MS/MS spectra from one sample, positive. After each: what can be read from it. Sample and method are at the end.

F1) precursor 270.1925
183.149 | 364 C10H19N2O+ (C2H5N3O lost) / 210.160 | 173 C11H20N3O+ (CH4N2O lost) / 211.144 | 4033 C11H19N2O2+ (CH5N3 lost) / 212.148 | 248 / 228.979 | 166 / 253.166 | 1344 C12H21N4O2+ (NH3 lost) / 270.193 | 9999 precursor
Call: C12H24N5O2+; most likely C12H23N5O2 as [M+H]+. No structure assigned. Likely class: Carboxylic acids and derivatives. Estimated probability 0.99. RT 0.7 min.
Chance of each structure for C12H23N5O2 [M+H]+: 0.42 cyclo(L-Leu-Arg), CC(C)CC1NC(=O)C(CCCNC(=N)N)NC1=O | 0.04 CCC(C)C1NC(=O)C(CCCNC(=N)N)NC1=O (in silico) | 0.54 not listed

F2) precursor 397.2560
110.071 | 176 C5H8N3+ / 115.087 | 81 C5H11N2O+ / 116.070 | 95 C5H10NO2+ / 129.102 | 101 C6H13N2O+ / 136.076 | 186 C8H10NO+ / 147.059 | 158 / 156.077 | 111 C6H10N3O2+ / 167.154 | 330 C10H19N2+ / 175.119 | 758 C6H15N4O2+ / 182.081 | 118 C9H12NO3+ / 187.119 | 212 C7H15N4O2+ / 195.149 | 610 C11H19N2O+ / 205.061 | 82 C10H9N2O3+ (C8H24N4O lost) / 211.144 | 91 C11H19N2O2+ (C7H14N4O2 lost) / 223.144 | 490 C12H19N2O2+ (C6H14N4O2 lost) / 223.155 | 100 C11H19N4O+ (C7H14N2O3 lost) / 235.156 | 158 C12H19N4O+ (C6H14N2O3 lost) / 239.114 | 104 C10H15N4O3+ (C8H18N2O lost) / 268.079 | 425 / 283.177 | 94 C13H23N4O3+ (C5H10N2O lost) / 312.164 | 114 / 314.182 | 2016 C13H24N5O4+ (C5H9N lost) / 315.185 | 122 / 337.224 | 91 C17H29N4O3+ (CH4N2O lost) / 379.246 | 256 C18H31N6O3+ (H2O lost) / 380.130 | 105 / 380.230 | 828 C18H30N5O4+ (NH3 lost) / 381.232 | 117 / 397.256 | 9999 precursor
Call: C18H33N6O4+; most likely C18H32N6O4 as [M+H]+. No structure assigned. Estimated probability 0.70. RT 0.6 min.

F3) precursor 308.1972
120.081 | 6811 C8H10N+ (C8H16N2O3 lost) / 121.084 | 283 / 139.123 | 2507 C8H15N2+ (C8H11NO3 lost) / 170.081 | 6161 C8H12NO3+ (C8H14N2 lost) / 227.139 | 729 C11H19N2O3+ (C5H7N lost) / 308.197 | 9999 precursor
Call: Composition C16H26N3O3+; not identified further. Estimated probability 0.92. RT 1.1 min.

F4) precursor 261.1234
107.049 | 767 C7H7O+ (C7H10N2O2 lost) / 136.076 | 4345 C8H10NO+ (C6H7NO2 lost) / 137.079 | 178 / 147.044 | 362 C9H7O2+ (C5H10N2O lost) / 155.082 | 920 C7H11N2O2+ (C7H6O lost) / 197.128 | 578 / 233.129 | 1082 C13H17N2O2+ (CO lost) / 261.124 | 9999 precursor
Call: Tentative: cyclo(tyrosyl-prolyl) (C14H16N2O3, [M+H]+), c1cc(CC2N=C(O)C3CCCN3C2=O)ccc1O, or a close isomer. (Carboxylic acids and derivatives). RT 1.5 min.

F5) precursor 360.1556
132.102 | 973 C6H14NO2+ / 148.061 | 788 C5H10NO4+ / 157.061 | 700 C6H9N2O3+ / 158.097 | 9999 C11H12N+ / 159.100 | 685 / 168.081 | 580 C12H10N+ (C6H12N2O5 lost) / 170.097 | 704 C12H12N+ (C6H10N2O5 lost) / 184.076 | 825 C12H10NO+ (C6H12N2O4 lost) / 185.056 | 2031 C7H9N2O4+ (C11H13NO lost) / 185.107 | 1509 C12H13N2+ (C6H9NO5 lost) / 189.124 | 1131 C8H17N2O3+ (C10H5NO2 lost) / 191.154 | 505 C12H19N2+ (C6H3NO5 lost) / 196.076 | 828 C13H10NO+ (C5H12N2O4 lost) / 203.066 | 858 C7H11N2O5+ (C11H11N lost) / 343.129 | 1510 C18H19N2O5+ (NH3 lost) / 360.156 | 837 precursor
Call: C18H22N3O5+; most likely C18H21N3O5 as [M+H]+. No structure assigned. Estimated probability 0.98. RT 1.8 min.
Chance of each structure for C18H21N3O5 [M+H]+: 0.14 CC1NC(C(=O)NC(CCC(=O)O)C(=O)O)Cc2c1[nH]c1ccccc21 (in silico) | 0.86 not listed

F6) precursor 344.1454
102.055 | 3310 C4H8NO2+ / 127.087 | 1568 C6H11N2O+ / 130.050 | 1014 C5H8NO3+ / 148.060 | 3940 C5H10NO4+ (C9H12N2O3 lost) / 155.082 | 567 C7H11N2O2+ (C7H11NO5 lost) / 197.092 | 9999 C9H13N2O3+ (C5H9NO4 lost) / 198.096 | 605 / 211.108 | 583 C10H15N2O3+ (C4H7NO4 lost)
Call: C14H22N3O7+; most likely C14H21N3O7 as [M+H]+. No structure assigned. Estimated probability 0.95. RT 0.6 min.

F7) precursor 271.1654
112.076 | 9999 C6H10NO+ (C7H13NO3 lost) / 174.113 | 1317 C8H16NO3+ (C5H7NO lost) / 225.160 | 1396 C12H21N2O2+ (CH2O2 lost) / 271.165 | 6479 precursor
Call: C13H23N2O4+; most likely C13H22N2O4 as [M+H]+. No structure assigned. Likely class: Carboxylic acids and derivatives. Estimated probability 0.98. RT 1.4 min.

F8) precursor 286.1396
110.071 | 448 C5H8N3+ (C7H12O5 lost) / 141.102 | 1368 C7H13N2O+ (C5H7NO4 lost) / 169.097 | 1501 C8H13N2O2+ (C4H7NO3 lost) / 197.092 | 408 C9H13N2O3+ (C3H7NO2 lost) / 211.108 | 9999 C10H15N2O3+ (C2H5NO2 lost) / 212.111 | 537 / 286.139 | 890 precursor
Call: C12H20N3O5+; most likely C12H19N3O5 as [M+H]+. No structure assigned. Estimated probability 0.76. RT 1.0 min.

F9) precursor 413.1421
120.066 | 1921 C4H10NO3+ (*NC(C(=O)O)C(C)O) / 136.062 | 5180 C5H6N5+ protonated adenine / 162.041 | 6723 C6H4N5O+ / 281.100 | 9999 C10H13N6O4+ (*n1cnc2c(NC(=O)NC(C(=O)O)C(C)O)ncnc21) / 282.104 | 622
Call: Putatively N6-Threonylcarbamoyladenosine (C15H20N6O8, [M+H]+): CC(O)C(NC(=O)Nc1ncnc2c1ncn2C1OC(CO)C(O)C1O)C(=O)O. Belongs to Purine nucleosides. RT 1.8 min.

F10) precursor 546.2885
101.071 | 493 C4H9N2O+ / 120.066 | 633 C4H10NO3+ / 128.082 | 878 C5H10N3O+ / 129.066 | 1080 C5H9N2O2+ / 129.102 | 500 C6H13N2O+ / 143.118 | 1278 C7H15N2O+ / 146.092 | 1462 C5H12N3O2+ / 171.113 | 470 C8H15N2O2+ / 186.087 | 869 C7H12N3O3+ / 187.144 | 776 C9H19N2O2+ / 211.119 | 726 C9H15N4O2+ / 212.103 | 519 C9H14N3O3+ / 215.140 | 549 C10H19N2O3+ / 222.088 | 676 C10H12N3O3+ / 239.114 | 3042 C10H15N4O3+ / 240.098 | 3811 C10H14N3O4+ / 241.101 | 480 / 257.125 | 2003 C10H17N4O4+ / 272.160 | 978 C12H22N3O4+ / 296.135 | 1420 / 297.120 | 9999 C12H17N4O5+ / 298.123 | 900 / 314.146 | 1244 C12H20N5O5+ / 329.182 | 489 / 364.198 | 679 / 365.181 | 456 / 381.225 | 1517 C17H29N6O4+ (C5H11NO5 lost) / 382.209 | 3364 / 409.220 | 3752 / 410.203 | 513 C18H28N5O6+ (C4H12N2O3 lost) / 427.230 | 734 C18H31N6O6+ (C4H9NO3 lost) / 510.267 | 529 C22H36N7O7+ (2 H2O lost) / 511.251 | 1776 C22H35N6O8+ (H2O + NH3 lost) / 528.278 | 4877 C22H38N7O8+ (H2O lost) / 529.280 | 1327 / 546.283 | 1185 precursor
Call: C22H40N7O9+; most likely C22H39N7O9 as [M+H]+. No structure assigned. Likely class: Polypeptides. Estimated probability 0.99. RT 0.7 min.

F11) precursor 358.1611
102.055 | 2697 C4H8NO2+ / 130.050 | 895 C5H8NO3+ / 141.102 | 1629 C7H13N2O+ / 148.061 | 4006 C5H10NO4+ / 169.097 | 916 C8H13N2O2+ (C7H11NO5 lost) / 211.108 | 9999 C10H15N2O3+ (C5H9NO4 lost) / 212.111 | 533 / 245.113 | 528 C10H17N2O5+ (C5H7NO2 lost)
Call: Best ion formula, uncertain: C15H24N3O7+. Estimated probability 0.53. RT 1.6 min.

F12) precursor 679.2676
126.055 | 3347 C6H8NO2+ / 138.055 | 9999 C7H8NO2+ / 144.066 | 2025 C6H10NO3+ / 148.060 | 5952 C5H10NO4+ (*NC(CCC(=O)O)C(=O)O) / 168.066 | 5126 C8H10NO3+ / 186.076 | 6113 C8H12NO4+ / 204.087 | 7944 C8H14NO5+ HexNAc oxonium / 291.119 | 1559 C11H19N2O7+ (*OC(C)C(=O)NC(C)C(=O)NC(CCC(=O)O)C(=O)O) / 301.140 | 6796 C13H21N2O6+ / 302.143 | 653 / 329.135 | 6113 C14H21N2O7+ / 330.138 | 554
Call: (NAG)(anNAM)-Ae, C27H42N4O16, [M+H]+, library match (level 2). SMILES CC(=O)NC1C(OC2C3COC(O3)C(NC(C)=O)C2OC(C)C(=O)NC(C)C(=O)NC(CCC(=O)O)C(=O)O)OC(CO)C(O)C1O. Compound class: Carboxylic acids and derivatives. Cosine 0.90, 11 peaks. RT 1.5 min.

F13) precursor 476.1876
102.055 | 840 C4H8NO2+ / 116.071 | 798 C5H10NO2+ / 126.055 | 964 C6H8NO2+ / 130.050 | 660 C5H8NO3+ / 138.055 | 9687 C7H8NO2+ / 139.058 | 439 / 144.066 | 2580 C6H10NO3+ / 148.060 | 9999 C5H10NO4+ (*NC(CCC(=O)O)C(=O)O) / 168.066 | 4555 C8H10NO3+ / 186.076 | 3735 C8H12NO4+ (*C1C(O)C2COC(O2)C1NC(C)=O) / 258.098 | 707 C11H16NO6+ (*C(=O)C(C)OC1C(O)C2COC(O2)C1NC(C)=O) / 291.119 | 562 / 301.140 | 9140 C13H21N2O6+ (*C(C)NC(=O)C(C)OC1C(O)C2COC(O2)C1NC(C)=O) / 302.144 | 581 / 329.134 | 2966 C14H21N2O7+ (*C(=O)C(C)NC(=O)C(C)OC1C(O)C2COC(O2)C1NC(C)=O)
Call: Level 2: (anNAM)-Ae | C19H29N3O11 | [M+H]+ | CC(=O)NC1C2OCC(O2)C(O)C1OC(C)C(=O)NC(C)C(=O)NC(CCC(=O)O)C(=O)O. Compound class: Organic acids and derivatives / Carboxylic acids and derivatives. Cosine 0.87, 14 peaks. RT 1.2 min.

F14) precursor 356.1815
110.071 | 459 C5H8N3+ / 116.071 | 707 C5H10NO2+ / 129.102 | 587 C6H13N2O+ / 141.102 | 432 C7H13N2O+ / 144.102 | 2301 C7H14NO2+ / 153.139 | 7592 C9H17N2+ / 154.142 | 426 / 160.061 | 622 C6H10NO4+ (C10H16N2O2 lost) / 179.154 | 862 C11H19N2+ (C5H7NO6 lost) / 181.134 | 7465 C10H17N2O+ (C6H9NO5 lost) / 187.108 | 513 C8H15N2O3+ (C8H11NO3 lost) / 209.129 | 9999 C11H17N2O2+ (C5H9NO4 lost) / 210.132 | 628 / 213.123 | 420 C10H17N2O3+ (C6H9NO3 lost) / 215.139 | 2334 C10H19N2O3+ (C6H7NO3 lost) / 223.144 | 1003 C12H19N2O2+ (C4H7NO4 lost) / 224.078 | 1935 / 259.129 | 3706 C11H19N2O5+ (C5H7NO lost) / 285.053 | 436 / 287.032 | 512 / 303.063 | 457 / 312.192 | 436 C15H26N3O4+ (CO2 lost) / 315.028 | 660 / 315.065 | 901 / 315.095 | 1487 / 339.086 | 500 / 356.182 | 5004 precursor
Call: C16H26N3O6+; most likely C16H25N3O6 as [M+H]+. No structure assigned. Estimated probability 0.94. RT 0.6 min.

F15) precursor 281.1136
120.081 | 9843 C8H10N+ (C5H7NO5 lost) / 121.084 | 474 / 166.086 | 7987 C9H12NO2+ (C4H5NO3 lost) / 167.090 | 427 / 189.102 | 674 / 218.081 | 873 / 235.108 | 9999 C12H15N2O3+ (CH2O2 lost) / 236.112 | 762 / 281.113 | 2051 precursor
Call: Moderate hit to Asp-Phe, C(=O)(O)C(Cc1ccccc1)N=C(O)C(N)CC(=O)O; C13H16N2O5 as [M+H]+. The formula is firmer than the structure. Compound class: Organic acids and derivatives > Carboxylic acids and derivatives. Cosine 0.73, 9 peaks. RT 1.4 min.

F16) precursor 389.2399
116.071 | 579 C5H10NO2+ / 118.086 | 661 C5H12NO2+ / 120.081 | 821 C8H10N+ / 129.102 | 443 C6H13N2O+ / 130.065 | 731 C9H8N+ / 131.082 | 1157 C5H11N2O2+ / 132.102 | 550 C6H14NO2+ / 141.066 | 923 C6H9N2O2+ / 159.077 | 2544 C6H11N2O3+ / 173.129 | 2001 C8H17N2O2+ / 183.113 | 619 C9H15N2O2+ / 185.165 | 659 C10H21N2O+ / 201.124 | 2270 C9H17N2O3+ (C8H16N2O3 lost) / 209.129 | 403 C11H17N2O2+ (C6H16N2O4 lost) / 226.155 | 1484 C11H20N3O2+ (C6H13NO4 lost) / 231.171 | 9999 C11H23N2O3+ (C6H10N2O3 lost) / 232.174 | 663 / 241.082 | 402 / 245.150 | 623 C11H21N2O4+ (C6H12N2O2 lost) / 254.150 | 9281 C12H20N3O3+ (C5H13NO3 lost) / 255.154 | 762 / 272.161 | 498 C12H22N3O4+ (C5H11NO2 lost) / 284.104 | 480
Call: C17H33N4O6+; most likely C17H32N4O6 as [M+H]+. No structure assigned. Estimated probability 0.98. RT 1.9 min.
Chance of each structure for C17H32N4O6 [M+H]+: 0.08 CC(C)CC(NC(=O)C(CO)NC(=O)C(C)N)C(=O)NC(C(=O)O)C(C)C (in silico) | 0.03 CCC(C)C(NC(=O)C(CO)NC(=O)C(C)N)C(=O)NC(C(=O)O)C(C)C (in silico) | 0.03 CC(C)CC(NC(=O)C(NC(=O)CN)C(C)O)C(=O)NC(C(=O)O)C(C)C (in silico) | 0.86 not listed

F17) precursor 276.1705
113.964 | 450 / 120.081 | 486 C8H10N+ (C7H12N2O2 lost) / 129.102 | 723 C6H13N2O+ (C9H9NO lost) / 175.087 | 483 C10H11N2O+ (C5H11NO lost) / 193.930 | 779 / 211.941 | 480 / 231.149 | 1012 C14H19N2O+ (CH3NO lost) / 259.144 | 9999 C15H19N2O2+ (NH3 lost) / 260.148 | 882 / 276.171 | 6201 precursor
Call: Composition C15H22N3O2+; not identified further. Likely class: Carboxylic acids and derivatives. Estimated probability 0.99. RT 1.0 min.

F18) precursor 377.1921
112.076 | 5283 C6H10NO+ / 159.092 | 420 C10H11N2+ / 215.139 | 3857 C10H19N2O3+ (C6H10O5 lost) / 232.118 | 474 C10H18NO5+ (C6H11NO3 lost) / 245.092 | 513 C13H13N2O3+ (C3H16O5 lost) / 245.128 | 438 C14H17N2O2+ (C2H12O6 lost) / 257.150 | 9999 C12H21N2O4+ (C4H8O4 lost) / 258.154 | 675 / 295.058 | 840 / 341.171 | 7509 C16H25N2O6+ (2 H2O lost) / 342.175 | 665 / 359.181 | 424 C16H27N2O7+ (H2O lost) / 377.195 | 546 precursor
Call: Best ion formula, uncertain: C16H29N2O8+. Estimated probability 0.77. RT 1.8 min.

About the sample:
Organism: Mitsuaria sp. BK045
Instrument: Q Exactive
Sample metadata: medium: R2A; method: C18 reverse phase, positive mode, Q Exactive; strain: Mitsuaria sp. BK045; material: culture supernatant; extract: methanol-water (1:1)
Dataset: Populus trees 153 microbial isolates
